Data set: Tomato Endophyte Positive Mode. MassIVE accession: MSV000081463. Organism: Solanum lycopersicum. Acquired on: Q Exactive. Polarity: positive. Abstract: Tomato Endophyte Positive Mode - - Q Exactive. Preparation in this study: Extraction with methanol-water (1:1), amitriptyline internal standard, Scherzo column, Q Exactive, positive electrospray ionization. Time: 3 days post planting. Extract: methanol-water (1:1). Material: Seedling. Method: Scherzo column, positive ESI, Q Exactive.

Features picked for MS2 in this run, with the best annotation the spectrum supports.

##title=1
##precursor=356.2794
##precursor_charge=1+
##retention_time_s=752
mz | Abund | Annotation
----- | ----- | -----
81.070 | 100.0 | C6H9+
275.200 | 73.3 | C18H27O2+ (loss of C2H11NO2)
93.070 | 71.4 | C7H9+
107.086 | 70.8 | C8H11+
79.054 | 65.0 | C6H7+
97.101 | 63.2 | C7H13+
119.086 | 61.0 | C9H11+
95.086 | 59.0 | C7H11+
125.096 | 57.6 | C8H13O+
133.101 | 55.4 | C10H13+
105.070 | 55.3 | C8H9+
91.054 | 53.2 | C7H7+
109.101 | 48.0 | C8H13+
135.117 | 45.2 | C10H15+
83.086 | 39.7 | C6H11+
164.042 | 38.4 | 
147.117 | 37.0 | C11H15+
163.039 | 36.0 | 
$$$$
Composition C20H38NO4+; not identified further. Estimated probability 0.98.

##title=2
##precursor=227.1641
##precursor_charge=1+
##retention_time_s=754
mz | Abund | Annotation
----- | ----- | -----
135.117 | 100.0 | C10H15+ (loss of C3H8O3)
93.070 | 49.9 | C7H9+
79.054 | 40.2 | C6H7+
107.086 | 35.7 | C8H11+
81.070 | 20.9 | C6H9+
181.122 | 20.5 | C11H17O2+ (loss of C2H6O)
145.101 | 19.9 | C11H13+ (loss of C2H10O3)
163.112 | 18.2 | C11H15O+ (loss of C2H8O2)
97.065 | 17.8 | C6H9O+
121.101 | 17.5 | C9H13+
91.054 | 15.1 | C7H7+
83.049 | 12.1 | C5H7O+
119.085 | 9.5 | C9H11+
85.065 | 7.7 | C5H9O+
81.034 | 7.3 | C5H5O+
95.086 | 7.0 | C7H11+
97.101 | 6.6 | C7H13+
71.013 | 6.4 | C3H3O2+
$$$$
Composition C13H23O3+; not identified further. Estimated probability 1.00.

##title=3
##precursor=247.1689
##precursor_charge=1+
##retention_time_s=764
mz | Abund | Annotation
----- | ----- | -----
247.169 | 100.0 | C16H23O2+ precursor
85.065 | 35.6 | C5H9O+
135.080 | 35.2 | C9H11O+
97.065 | 34.8 | C6H9O+
81.070 | 29.8 | C6H9+
149.096 | 29.1 | C10H13O+ (loss of C6H10O)
145.101 | 28.2 | C11H13+
131.086 | 28.1 | C10H11+
229.159 | 26.3 | C16H21O+ (loss of H2O)
91.054 | 25.8 | C7H7+
105.070 | 24.7 | C8H9+
119.086 | 23.6 | C9H11+
201.164 | 22.9 | C15H21+ (loss of CH2O2)
133.101 | 22.2 | C10H13+
93.070 | 21.5 | C7H9+
117.070 | 20.1 | C9H9+
107.086 | 19.6 | C8H11+
79.054 | 18.0 | C6H7+
$$$$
Composition C16H23O2+; not identified further. Estimated probability 1.00.
